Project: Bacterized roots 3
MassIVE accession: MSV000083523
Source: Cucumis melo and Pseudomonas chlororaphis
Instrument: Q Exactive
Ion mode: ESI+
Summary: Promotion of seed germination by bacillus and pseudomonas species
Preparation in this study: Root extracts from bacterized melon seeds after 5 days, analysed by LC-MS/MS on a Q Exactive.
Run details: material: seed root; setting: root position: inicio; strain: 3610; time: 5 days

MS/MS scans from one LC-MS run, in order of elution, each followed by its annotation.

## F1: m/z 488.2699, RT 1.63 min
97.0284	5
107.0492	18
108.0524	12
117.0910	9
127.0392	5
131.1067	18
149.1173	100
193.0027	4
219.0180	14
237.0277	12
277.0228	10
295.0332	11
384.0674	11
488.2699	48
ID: The ion is C20H42NO12+. Estimated probability 0.92.
Annotated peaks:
488.2699 = precursor
149.1173 = C7H17O3+
131.1067 = C7H15O2+
127.0392 = C6H7O3+
117.0910 = C6H13O2+
107.0492 = C7H7O+
97.0284 = C5H5O2+

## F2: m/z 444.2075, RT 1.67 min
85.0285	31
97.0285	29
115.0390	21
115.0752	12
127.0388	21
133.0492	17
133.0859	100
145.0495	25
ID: Likely formula C17H30O12 ([M+NH4]+, ion C17H34NO12+). Likely class: Fatty Acyls. Estimated probability 0.99.
Annotated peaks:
145.0495 = C6H9O4+
133.0859 = C6H13O3+
133.0492 = C5H9O4+
127.0388 = C6H7O3+
115.0752 = C6H11O2+
115.0390 = C5H7O3+
97.0285 = C5H5O2+
85.0285 = C4H5O2+

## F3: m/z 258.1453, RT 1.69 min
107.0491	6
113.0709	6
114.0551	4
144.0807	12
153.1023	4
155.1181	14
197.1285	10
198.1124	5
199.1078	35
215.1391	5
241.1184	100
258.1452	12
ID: Likely formula C11H19N3O4 ([M+H]+, ion C11H20N3O4+). Likely class: Carboxylic acids and derivatives. Estimated probability 0.83.
Annotated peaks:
258.1452 = precursor
241.1184 = C11H17N2O4+ (NH3 lost)
215.1391 = C10H19N2O3+ (HNCO lost)
199.1078 = C9H15N2O3+ (C2H5NO lost)
198.1124 = C10H16NO3+ (CH4N2O lost)
197.1285 = C10H17N2O2+ (CH3NO2 lost)
155.1181 = C8H15N2O+
153.1023 = C8H13N2O+
144.0807 = C10H10N+
114.0551 = C5H8NO2+
113.0709 = C5H9N2O+
107.0491 = C7H7O+

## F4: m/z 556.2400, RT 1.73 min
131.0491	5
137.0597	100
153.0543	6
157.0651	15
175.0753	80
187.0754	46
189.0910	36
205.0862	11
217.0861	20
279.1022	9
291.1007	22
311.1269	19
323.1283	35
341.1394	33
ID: Level 2: C26H34O12 | [M+NH4]+ | COc1cc(C(O)C2COC(c3ccc(OC4OC(CO)C(O)C(O)C4O)c(OC)c3)C2CO)ccc1O Regioisomers cannot be ruled out by MS2. Compound class: Lignans, neolignans and related compounds / Lignan glycosides.
Annotated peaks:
291.1007 = C19H15O3+
279.1022 = C18H15O3+
217.0861 = C13H13O3+
205.0862 = C12H13O3+
189.0910 = C12H13O2+
187.0754 = C12H11O2+
175.0753 = C11H11O2+
157.0651 = C11H9O+
153.0543 = C8H9O3+
137.0597 = C8H9O2+

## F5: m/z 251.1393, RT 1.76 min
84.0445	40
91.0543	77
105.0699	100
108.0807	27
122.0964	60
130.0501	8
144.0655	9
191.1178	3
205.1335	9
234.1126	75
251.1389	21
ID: Likely formula C13H18N2O3 ([M+H]+, ion C13H19N2O3+). Likely class: Carboxylic acids and derivatives. Estimated probability 0.96.
Chance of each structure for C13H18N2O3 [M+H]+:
2-amino-5-oxo-5-(2-phenylethylamino)pentanoic acid, NC(CCC(=O)NCCc1ccccc1)C(=O)O (in silico): 0.23
none of these: 0.77
Annotated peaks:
251.1389 = precursor
234.1126 = C13H16NO3+ (NH3 lost)
205.1335 = C12H17N2O+ (CH2O2 lost)
144.0655 = C6H10NO3+
130.0501 = C5H8NO3+
122.0964 = C8H12N+
108.0807 = C7H10N+
105.0699 = C8H9+
91.0543 = C7H7+
84.0445 = C4H6NO+

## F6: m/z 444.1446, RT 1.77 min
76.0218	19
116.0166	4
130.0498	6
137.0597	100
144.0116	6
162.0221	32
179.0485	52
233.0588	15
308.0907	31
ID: Level 2: C18H25N3O8S | [M+H]+ | COc1cc(CNC(CCC(=O)NC(CS)C(=O)NCC(=O)O)C(=O)O)ccc1O.
Annotated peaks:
308.0907 = C10H18N3O6S+ (piece *NC(CCC(=O)NC(CS)C(=O)NCC(=O)O)C(=O)O)
162.0221 = C5H8NO3S+ (piece *C(CS)C(=O)NCC(=O)O)
144.0116 = C5H6NO2S+
137.0597 = C8H9O2+ (piece *Cc1ccc(O)c(OC)c1)
130.0498 = C5H8NO3+
116.0166 = C4H6NOS+
76.0218 = C2H6NS+

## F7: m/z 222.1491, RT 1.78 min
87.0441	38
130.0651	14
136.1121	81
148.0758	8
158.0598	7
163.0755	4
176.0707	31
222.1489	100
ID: The ion is C13H20NO2+. Estimated probability 0.99.
Annotated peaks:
222.1489 = precursor
163.0755 = C10H11O2+ (C3H9N lost)
148.0758 = C9H10NO+ (C4H10O lost)
136.1121 = C9H14N+ (C4H6O2 lost)
87.0441 = C4H7O2+

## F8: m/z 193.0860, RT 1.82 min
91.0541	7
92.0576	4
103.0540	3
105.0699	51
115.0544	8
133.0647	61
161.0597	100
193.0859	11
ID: The ion is C11H13O3+. Likely class: Phenols. Estimated probability 1.00.
Annotated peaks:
193.0859 = precursor
161.0597 = C10H9O2+ (CH4O lost)
133.0647 = C9H9O+ (C2H4O2 lost)
115.0544 = C9H7+ (C2H6O3 lost)
105.0699 = C8H9+ (C3H4O3 lost)
91.0541 = C7H7+

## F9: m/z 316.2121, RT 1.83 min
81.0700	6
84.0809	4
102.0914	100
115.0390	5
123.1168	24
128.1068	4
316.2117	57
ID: Likely formula C16H29NO5 ([M+H]+, ion C16H30NO5+). Likely class: Fatty Acyls. Estimated probability 0.91.
Chance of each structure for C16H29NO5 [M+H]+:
COC(=O)CCC(=O)OCCN1C(C)(C)CC(O)CC1(C)C: 0.11
CC1(C)CC(OC(=O)CCCC(=O)O)CC(C)(C)N1CCO (in silico): 0.03
COC(=O)CCC(=O)OC1CC(C)(C)N(CCO)C(C)(C)C1 (in silico): 0.03
none of these: 0.83
Annotated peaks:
316.2117 = precursor
128.1068 = C7H14NO+
123.1168 = C9H15+
115.0390 = C5H7O3+
102.0914 = C5H12NO+
84.0809 = C5H10N+
81.0700 = C6H9+

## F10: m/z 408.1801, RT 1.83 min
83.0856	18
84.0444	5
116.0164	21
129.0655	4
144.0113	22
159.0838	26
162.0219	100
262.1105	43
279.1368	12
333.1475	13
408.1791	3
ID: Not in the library, but it fragments like S-hexyl-glutathione (CCCCCCSCC(NC(=O)CCC(N)C(=O)O)C(=O)NCC(=O)O) offset by +15.9949 = +O. 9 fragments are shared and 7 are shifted. So [M+H]+ of C16H29N3O7S. The scaffold is a hypothesis.
Annotated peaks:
408.1791 = precursor
333.1475 = C14H25N2O5S+ (C2H5NO2 lost)
279.1368 = C11H23N2O4S+
262.1105 = C11H20NO4S+
162.0219 = C5H8NO3S+
159.0838 = C8H15OS+
144.0113 = C5H6NO2S+
129.0655 = C5H9N2O2+
116.0164 = C4H6NOS+
84.0444 = C4H6NO+
83.0856 = C6H11+

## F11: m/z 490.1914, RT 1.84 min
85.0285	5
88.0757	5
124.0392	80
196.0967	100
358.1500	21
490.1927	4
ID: The ion is C21H32NO12+. Likely class: Pyridines and derivatives. Estimated probability 0.99.
Annotated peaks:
490.1927 = precursor
358.1500 = C16H24NO8+
196.0967 = C10H14NO3+
124.0392 = C6H6NO2+
88.0757 = C4H10NO+
85.0285 = C4H5O2+

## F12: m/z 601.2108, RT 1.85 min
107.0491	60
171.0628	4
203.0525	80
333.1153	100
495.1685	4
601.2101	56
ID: Likely formula C25H38O15 ([M+Na]+, ion C25H38NaO15+). Likely class: Organooxygen compounds. Estimated probability 0.99.
Chance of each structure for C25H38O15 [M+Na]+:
CCC(C)(OC1OC(CO)C(O)C(O)C1O)C(O)C(=O)OCc1ccc(OC2OC(CO)C(O)C(O)C2O)cc1 (in silico): 0.11
CCC(C)(O)C(OC1OC(CO)C(O)C(O)C1O)C(=O)OCc1ccc(OC2OC(CO)C(O)C(O)C2O)cc1 (in silico): 0.03
none of these: 0.86
Annotated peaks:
601.2101 = precursor
495.1685 = C18H32NaO14+
333.1153 = C12H22NaO9+
203.0525 = C6H12NaO6+
171.0628 = C6H12NaO4+
107.0491 = C7H7O+

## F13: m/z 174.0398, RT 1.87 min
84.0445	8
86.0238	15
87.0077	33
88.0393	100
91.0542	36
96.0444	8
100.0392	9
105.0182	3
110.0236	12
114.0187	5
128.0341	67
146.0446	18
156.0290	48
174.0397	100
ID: The ion is C6H8NO5+. Estimated probability 1.00.
Annotated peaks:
174.0397 = precursor
156.0290 = C6H6NO4+ (H2O lost)
146.0446 = C5H8NO4+ (CO lost)
128.0341 = C5H6NO3+ (CH2O2 lost)
114.0187 = C4H4NO3+ (C2H4O2 lost)
110.0236 = C5H4NO2+ (CH2O2 + H2O lost)
100.0392 = C4H6NO2+ (C2H2O3 lost)
96.0444 = C5H6NO+ (CH2O4 lost)
88.0393 = C3H6NO2+ (C3H2O3 lost)
87.0077 = C3H3O3+ (C3H5NO2 lost)
86.0238 = C3H4NO2+ (C3H4O3 lost)
84.0445 = C4H6NO+ (C2H2O4 lost)

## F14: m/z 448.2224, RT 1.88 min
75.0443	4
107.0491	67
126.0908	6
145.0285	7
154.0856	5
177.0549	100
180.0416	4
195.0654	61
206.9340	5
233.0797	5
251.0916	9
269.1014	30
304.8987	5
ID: No annotation.

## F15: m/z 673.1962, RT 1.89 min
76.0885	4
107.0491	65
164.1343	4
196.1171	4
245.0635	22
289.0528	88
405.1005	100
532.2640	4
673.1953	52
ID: Likely formula C27H38O18 ([M+Na]+, ion C27H38NaO18+). Estimated probability 0.93.
Annotated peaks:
673.1953 = precursor
405.1005 = C14H22NaO12+
289.0528 = C9H14NaO9+
245.0635 = C8H14NaO7+
107.0491 = C7H7O+

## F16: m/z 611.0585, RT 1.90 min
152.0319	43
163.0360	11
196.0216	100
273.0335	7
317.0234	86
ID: Unknown.

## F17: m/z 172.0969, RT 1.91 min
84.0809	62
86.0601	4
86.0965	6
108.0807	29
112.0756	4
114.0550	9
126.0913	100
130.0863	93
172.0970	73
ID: The ion is C8H14NO3+. Likely class: Carboxylic acids and derivatives. Possibly formed in the source. Estimated probability 1.00.
Annotated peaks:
172.0970 = precursor
130.0863 = C6H12NO2+ (C2H2O lost)
126.0913 = C7H12NO+ (CH2O2 lost)
114.0550 = C5H8NO2+ (C3H6O lost)
112.0756 = C6H10NO+ (C2H4O2 lost)
108.0807 = C7H10N+ (CH2O2 + H2O lost)
86.0965 = C5H12N+ (C3H2O3 lost)
84.0809 = C5H10N+ (C3H4O3 lost)

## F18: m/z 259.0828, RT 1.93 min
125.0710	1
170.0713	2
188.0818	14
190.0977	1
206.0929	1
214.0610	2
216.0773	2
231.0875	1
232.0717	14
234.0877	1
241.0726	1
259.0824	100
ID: The ion is C12H11N4O3+. Likely class: Pteridines and derivatives. Estimated probability 0.99.
Annotated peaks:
259.0824 = precursor
241.0726 = C12H9N4O2+ (H2O lost)
232.0717 = C11H10N3O3+ (HCN lost)
231.0875 = C11H11N4O2+ (CO lost)
216.0773 = C11H10N3O2+ (HNCO lost)
214.0610 = C11H8N3O2+ (CH3NO lost)
188.0818 = C10H10N3O+ (C2HNO2 lost)
170.0713 = C10H8N3+ (C2H3NO3 lost)

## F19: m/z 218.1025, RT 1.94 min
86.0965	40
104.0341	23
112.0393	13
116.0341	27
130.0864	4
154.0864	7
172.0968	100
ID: Likely formula C9H15NO5 ([M+H]+, ion C9H16NO5+). Likely class: Carboxylic acids and derivatives. Estimated probability 1.00.
Chance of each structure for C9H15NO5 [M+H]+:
2-[(2-carboxyacetyl)amino]-4-methylpentanoic acid, CC(C)CC(NC(=O)CC(=O)O)C(=O)O (in silico): 0.20
none of these: 0.80
Annotated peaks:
172.0968 = C8H14NO3+ (CH2O2 lost)
154.0864 = C8H12NO2+ (CH2O2 + H2O lost)
116.0341 = C4H6NO3+
112.0393 = C5H6NO2+
104.0341 = C3H6NO3+
86.0965 = C5H12N+

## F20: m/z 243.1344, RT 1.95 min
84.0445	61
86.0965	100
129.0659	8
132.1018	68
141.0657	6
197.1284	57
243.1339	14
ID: Likely formula C11H18N2O4 ([M+H]+, ion C11H19N2O4+). Likely class: Carboxylic acids and derivatives. Estimated probability 0.82.
Chance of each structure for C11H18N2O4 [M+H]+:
3-(5-butan-2-yl-3,6-dioxopiperazin-2-yl)propanoic acid, CCC(C)C1NC(=O)C(CCC(=O)O)NC1=O: 0.07
PyroglutamylIsoleucine, CCC(C)C(NC(=O)C1CCC(=O)N1)C(=O)O: 0.06
Pyroglutamylleucine, CC(C)CC(NC(=O)C1CCC(=O)N1)C(=O)O: 0.05
none of these: 0.82
Annotated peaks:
243.1339 = precursor
197.1284 = C10H17N2O2+ (CH2O2 lost)
141.0657 = C6H9N2O2+
132.1018 = C6H14NO2+
129.0659 = C5H9N2O2+
86.0965 = C5H12N+
84.0445 = C4H6NO+

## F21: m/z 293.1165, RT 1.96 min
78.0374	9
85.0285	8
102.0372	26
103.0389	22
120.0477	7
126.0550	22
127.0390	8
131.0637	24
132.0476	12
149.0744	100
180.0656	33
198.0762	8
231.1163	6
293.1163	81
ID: The ion is C11H21N2O5S+. Estimated probability 0.91.
Annotated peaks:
293.1163 = precursor
231.1163 = C10H19N2O2S+ (CH2O3 lost)
198.0762 = C9H12NO4+ (C2H9NOS lost)
180.0656 = C9H10NO3+
149.0744 = C5H13N2OS+
132.0476 = C5H10NOS+
131.0637 = C5H11N2S+
127.0390 = C6H7O3+
126.0550 = C6H8NO2+
120.0477 = C4H10NOS+
103.0389 = C4H7O3+
102.0372 = C4H8NS+
85.0285 = C4H5O2+
78.0374 = C2H8NS+

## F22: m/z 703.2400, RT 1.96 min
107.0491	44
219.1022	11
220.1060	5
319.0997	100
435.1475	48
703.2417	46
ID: Likely formula C29H44O18 ([M+Na]+, ion C29H44NaO18+). Estimated probability 0.96.
Annotated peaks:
703.2417 = precursor
435.1475 = C16H28NaO12+
319.0997 = C11H20NaO9+
219.1022 = C13H15O3+
107.0491 = C7H7O+

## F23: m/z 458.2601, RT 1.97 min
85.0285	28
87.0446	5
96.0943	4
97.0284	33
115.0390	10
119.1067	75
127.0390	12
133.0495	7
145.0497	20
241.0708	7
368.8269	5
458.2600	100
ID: Likely formula C19H36O11 ([M+NH4]+, ion C19H40NO11+). Estimated probability 0.97.
Annotated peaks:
458.2600 = precursor
241.0708 = C11H13O6+
145.0497 = C6H9O4+
133.0495 = C5H9O4+
127.0390 = C6H7O3+
119.1067 = C6H15O2+
115.0390 = C5H7O3+
97.0284 = C5H5O2+
87.0446 = C4H7O2+
85.0285 = C4H5O2+

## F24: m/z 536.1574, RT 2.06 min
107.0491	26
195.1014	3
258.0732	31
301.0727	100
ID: Unknown.

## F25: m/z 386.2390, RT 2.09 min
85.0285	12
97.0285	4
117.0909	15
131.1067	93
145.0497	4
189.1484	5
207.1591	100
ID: Likely formula C16H32O9 ([M+NH4]+, ion C16H36NO9+). Estimated probability 0.99.
Annotated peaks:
207.1591 = C10H23O4+
189.1484 = C10H21O3+
145.0497 = C6H9O4+
131.1067 = C7H15O2+
117.0909 = C6H13O2+
85.0285 = C4H5O2+

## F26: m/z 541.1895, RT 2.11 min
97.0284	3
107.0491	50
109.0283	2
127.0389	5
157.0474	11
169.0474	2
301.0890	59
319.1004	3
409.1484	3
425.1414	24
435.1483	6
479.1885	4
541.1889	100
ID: Likely formula C23H34O13 ([M+Na]+, ion C23H34NaO13+). Estimated probability 0.99.
Annotated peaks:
541.1889 = precursor
479.1885 = C22H32NaO10+ (CH2O3 lost)
425.1414 = C18H26NaO10+
319.1004 = C11H20NaO9+
301.0890 = C11H18NaO8+
157.0474 = C5H10NaO4+
127.0389 = C6H7O3+
107.0491 = C7H7O+
97.0284 = C5H5O2+

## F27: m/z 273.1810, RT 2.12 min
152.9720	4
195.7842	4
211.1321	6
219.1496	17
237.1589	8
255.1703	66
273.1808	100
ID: The ion is C13H25N2O4+. Estimated probability 0.99.
Annotated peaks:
273.1808 = precursor
255.1703 = C13H23N2O3+ (H2O lost)
237.1589 = C13H21N2O2+ (2 H2O lost)
219.1496 = C13H19N2O+ (3 H2O lost)
211.1321 = C12H19O3+ (CH6N2O lost)

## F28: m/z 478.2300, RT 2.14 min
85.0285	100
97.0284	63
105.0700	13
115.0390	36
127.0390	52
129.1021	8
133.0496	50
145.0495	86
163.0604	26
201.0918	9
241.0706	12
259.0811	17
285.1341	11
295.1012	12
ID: Likely formula C21H32O11 ([M+NH4]+, ion C21H36NO11+). Estimated probability 0.96.
Annotated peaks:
295.1012 = C11H19O9+
285.1341 = C14H21O6+
259.0811 = C11H15O7+
241.0706 = C11H13O6+
201.0918 = C13H13O2+
163.0604 = C6H11O5+
145.0495 = C6H9O4+
133.0496 = C5H9O4+
127.0390 = C6H7O3+
115.0390 = C5H7O3+
105.0700 = C8H9+
97.0284 = C5H5O2+
85.0285 = C4H5O2+

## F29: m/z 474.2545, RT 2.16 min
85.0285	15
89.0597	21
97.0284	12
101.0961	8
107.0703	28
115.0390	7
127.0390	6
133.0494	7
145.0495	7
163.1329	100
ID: Likely formula C19H36O12 ([M+NH4]+, ion C19H40NO12+). Likely class: Organooxygen compounds. Estimated probability 1.00.
Annotated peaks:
163.1329 = C8H19O3+
145.0495 = C6H9O4+
133.0494 = C5H9O4+
127.0390 = C6H7O3+
115.0390 = C5H7O3+
107.0703 = C4H11O3+
101.0961 = C6H13O+
97.0284 = C5H5O2+
89.0597 = C4H9O2+
85.0285 = C4H5O2+

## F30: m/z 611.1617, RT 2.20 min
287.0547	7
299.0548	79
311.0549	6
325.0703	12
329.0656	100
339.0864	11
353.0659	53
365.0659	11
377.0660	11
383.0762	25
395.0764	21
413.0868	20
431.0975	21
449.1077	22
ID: The ion is C27H31O16+. Likely class: Flavonoids. Estimated probability 1.00.
Annotated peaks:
449.1077 = C21H21O11+
431.0975 = C21H19O10+
413.0868 = C21H17O9+
383.0762 = C20H15O8+
353.0659 = C19H13O7+
339.0864 = C19H15O6+
329.0656 = C17H13O7+
325.0703 = C18H13O6+
311.0549 = C17H11O6+
299.0548 = C16H11O6+
287.0547 = C15H11O6+
